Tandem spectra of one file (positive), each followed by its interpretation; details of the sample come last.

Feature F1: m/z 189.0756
ion at 62.9819, 15
ion at 67.0546, 12 "C5H7+"
ion at 92.0795, 9
ion at 105.0335, 10 "C7H5O+ (CH8O4 lost)"
ion at 111.0438, 18 "C6H7O2+ (C2H6O3 lost)"
ion at 129.0547, 100 "C6H9O3+ (C2H4O2 lost)"
ion at 143.0856, 15
ion at 143.1630, 9
ion at 147.0632, 28
ion at 189.0747, 10 "C8H13O5+ (precursor)"
-> Composition C8H13O5+; not identified further. Retention 8.3 min.

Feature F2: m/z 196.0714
ion at 95.0603, 18 "C5H7N2+"
ion at 111.0555, 3 "C5H7N2O+ (C3H3NO2 lost)"
ion at 121.0284, 21 "C7H5O2+ (CH5N3O lost)"
ion at 134.0793, 3
ion at 136.0395, 3 "C7H6NO2+ (CH4N2O lost)"
ion at 139.0502, 8 "C6H7N2O2+ (C2H3NO lost)"
ion at 150.0549, 22
ion at 150.0663, 44 "C7H8N3O+ (CH2O2 lost)"
ion at 154.0496, 13 "C7H8NO3+ (CH2N2 lost)"
ion at 196.0719, 100 "C8H10N3O3+ (precursor)"
-> Ion C8H10N3O3+, likely [M+H]+ of C8H9N3O3; structure open. Retention 8.3 min.
Candidates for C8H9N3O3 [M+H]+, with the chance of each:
2-[(2-methylpyrimidine-4-carbonyl)amino]acetic acid, Cc1nccc(C(=O)NCC(=O)O)n1: 0.36
Cc1cncc(C(=O)NCC(=O)O)n1 (in silico): 0.08
2-[(5-methylpyrazine-2-carbonyl)amino]acetic acid, Cc1cnc(C(=O)NCC(=O)O)cn1: 0.05
not listed: 0.51

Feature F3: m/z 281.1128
ion at 70.0288, 42 "C3H4NO+"
ion at 74.0236, 9
ion at 88.0392, 4 "C3H6NO2+"
ion at 120.0807, 100 "C8H10N+"
ion at 149.0595, 3 "C9H9O2+"
ion at 166.0862, 83 "C9H12NO2+"
ion at 189.1022, 8 "C11H13N2O+ (C2H4O4 lost)"
ion at 218.0811, 4 "C12H12NO3+ (CH5NO2 lost)"
ion at 235.1075, 84 "C12H15N2O3+ (CH2O2 lost)"
ion at 281.1126, 28 "C13H17N2O5+ (precursor)"
-> Level 3: C13H16N2O5 | [M+H]+ | Asp-Phe or isomer | NC(CC(=O)O)C(=O)NC(Cc1ccccc1)C(=O)O. Retention 8.3 min.

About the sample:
Source: Homo sapiens
Preparation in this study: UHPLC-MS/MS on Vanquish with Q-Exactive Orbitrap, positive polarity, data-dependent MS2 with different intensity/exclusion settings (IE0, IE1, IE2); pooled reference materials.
This injection: treatment: nonsmokers; method: LC-MS/MS positive, data-dependent MS2 setting IE0; material: urine
Project: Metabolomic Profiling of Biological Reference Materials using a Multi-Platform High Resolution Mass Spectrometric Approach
